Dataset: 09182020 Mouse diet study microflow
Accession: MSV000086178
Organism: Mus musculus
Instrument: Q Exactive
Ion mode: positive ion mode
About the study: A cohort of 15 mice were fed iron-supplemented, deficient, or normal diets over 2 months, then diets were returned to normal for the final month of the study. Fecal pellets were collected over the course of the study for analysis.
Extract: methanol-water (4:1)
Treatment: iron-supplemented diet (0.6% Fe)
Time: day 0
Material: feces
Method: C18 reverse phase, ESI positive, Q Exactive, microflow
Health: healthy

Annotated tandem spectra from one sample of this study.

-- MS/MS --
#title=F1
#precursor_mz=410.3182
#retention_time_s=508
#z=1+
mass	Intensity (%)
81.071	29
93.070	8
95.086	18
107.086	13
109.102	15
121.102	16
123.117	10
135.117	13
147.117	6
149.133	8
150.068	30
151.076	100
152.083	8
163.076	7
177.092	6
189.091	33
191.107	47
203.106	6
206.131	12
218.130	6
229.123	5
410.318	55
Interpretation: Formula only (level 4): ion C28H42O2+; adduct uncertain.
Fragment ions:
  410.318 C28H42O2+ precursor
  229.123 C15H17O2+ loss of C13H25
  206.131 C13H18O2+•
  191.107 C12H15O2+
  189.091 C12H13O2+
  177.092 C11H13O2+
  163.076 C10H11O2+
  151.076 C9H11O2+
  150.068 C9H10O2+•
  149.133 C11H17+
  147.117 C11H15+
  135.117 C10H15+
  123.117 C9H15+
  109.102 C8H13+
  107.086 C8H11+
  95.086 C7H11+
  93.070 C7H9+
  81.071 C6H9+

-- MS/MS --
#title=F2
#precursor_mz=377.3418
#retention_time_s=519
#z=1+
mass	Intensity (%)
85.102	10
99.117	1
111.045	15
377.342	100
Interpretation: C25H45O2+; most likely C25H44O2 as [M+H]+. No structure assigned. Estimated probability 0.90.
Candidates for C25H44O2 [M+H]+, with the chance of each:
  4-nonadecoxyphenol, CCCCCCCCCCCCCCCCCCCOc1ccc(O)cc1: 36%
  3-nonadecoxyphenol, CCCCCCCCCCCCCCCCCCCOc1cccc(O)c1: 12%
  5-Nonadecylresorcinol, CCCCCCCCCCCCCCCCCCCc1cc(O)cc(O)c1: 11%
  3-(5-pentyltetradecoxy)phenol, CCCCCCCCCC(CCCCC)CCCCOc1cccc(O)c1: 5%
  none of these: 36%
Fragment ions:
  377.342 C25H45O2+ precursor
  111.045 C6H7O2+
  99.117 C7H15+
  85.102 C6H13+

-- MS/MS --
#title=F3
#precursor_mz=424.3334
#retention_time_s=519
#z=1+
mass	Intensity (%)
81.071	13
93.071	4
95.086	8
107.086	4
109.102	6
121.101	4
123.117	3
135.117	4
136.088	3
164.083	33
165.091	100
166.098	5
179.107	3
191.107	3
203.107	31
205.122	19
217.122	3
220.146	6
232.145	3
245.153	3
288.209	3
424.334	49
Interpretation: Level 4: C29H44O2+.
Fragment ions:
  424.334 C29H44O2+ precursor
  205.122 C13H17O2+
  203.107 C13H15O2+
  165.091 C10H13O2+
  164.083 C10H12O2+•
  135.117 C10H15+
  109.102 C8H13+
  107.086 C8H11+
  95.086 C7H11+
  93.071 C7H9+
  81.071 C6H9+

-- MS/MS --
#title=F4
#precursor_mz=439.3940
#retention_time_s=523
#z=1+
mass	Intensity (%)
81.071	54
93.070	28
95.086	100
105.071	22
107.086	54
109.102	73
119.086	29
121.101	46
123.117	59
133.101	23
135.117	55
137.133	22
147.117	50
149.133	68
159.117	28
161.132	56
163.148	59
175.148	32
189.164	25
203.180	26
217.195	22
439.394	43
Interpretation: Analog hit: 17(21)-Hopen-6-one | CC(C)C1=C2CCC3(C)C(CCC4C5(C)CCCC(C)(C)C5C(=O)CC43C)C2(C)CC1 | [M+H]+ | delta +14.0157 | +CH2. That gives C31H50O ([M+H]+). Most simply one more CH2 (methylated form or homolog), position undetermined. The formula is firmer than the structure.
Fragment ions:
  439.394 C31H51O+ precursor
  217.195 C16H25+
  203.180 C15H23+
  189.164 C14H21+
  175.148 C13H19+
  163.148 C12H19+
  161.132 C12H17+
  159.117 C12H15+
  149.133 C11H17+
  147.117 C11H15+
  137.133 C10H17+
  135.117 C10H15+
  133.101 C10H13+
  123.117 C9H15+
  119.086 C9H11+
  109.102 C8H13+
  107.086 C8H11+
  105.071 C8H9+
  95.086 C7H11+
  93.070 C7H9+
  81.071 C6H9+

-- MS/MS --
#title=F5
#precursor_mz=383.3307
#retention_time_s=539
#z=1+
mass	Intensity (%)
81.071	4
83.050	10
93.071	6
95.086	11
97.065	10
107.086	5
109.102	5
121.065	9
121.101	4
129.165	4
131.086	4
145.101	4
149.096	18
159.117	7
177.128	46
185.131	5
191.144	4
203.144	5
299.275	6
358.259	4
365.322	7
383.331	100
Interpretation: Ion formula C27H43O+; adduct and structure open. Class: Steroids and steroid derivatives. Estimated probability 1.00.
Fragment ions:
  383.331 C27H43O+ precursor
  365.322 C27H41+ loss of H2O
  299.275 C22H35+ loss of C5H8O
  203.144 C14H19O+ loss of C13H24
  191.144 C13H19O+ loss of C14H24
  177.128 C12H17O+
  159.117 C12H15+
  149.096 C10H13O+
  145.101 C11H13+
  131.086 C10H11+
  129.165 C9H21+
  121.065 C8H9O+
  109.102 C8H13+
  107.086 C8H11+
  97.065 C6H9O+
  95.086 C7H11+
  93.071 C7H9+
  83.050 C5H7O+
  81.071 C6H9+

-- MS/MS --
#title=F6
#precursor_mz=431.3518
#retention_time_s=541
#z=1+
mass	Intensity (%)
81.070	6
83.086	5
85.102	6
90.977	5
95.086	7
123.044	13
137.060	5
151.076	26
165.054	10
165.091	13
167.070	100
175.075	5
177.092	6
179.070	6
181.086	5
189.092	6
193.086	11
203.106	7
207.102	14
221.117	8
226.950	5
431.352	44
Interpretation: Ion formula C28H47O3+; adduct and structure open. Estimated probability 0.99.
Fragment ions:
  431.352 C28H47O3+ precursor
  221.117 C13H17O3+
  207.102 C12H15O3+
  203.106 C13H15O2+
  193.086 C11H13O3+
  189.092 C12H13O2+
  181.086 C10H13O3+
  179.070 C10H11O3+
  177.092 C11H13O2+
  175.075 C11H11O2+
  167.070 C9H11O3+
  165.091 C10H13O2+
  165.054 C9H9O3+
  151.076 C9H11O2+
  137.060 C8H9O2+
  123.044 C7H7O2+
  95.086 C7H11+
  85.102 C6H13+
  83.086 C6H11+
  81.070 C6H9+
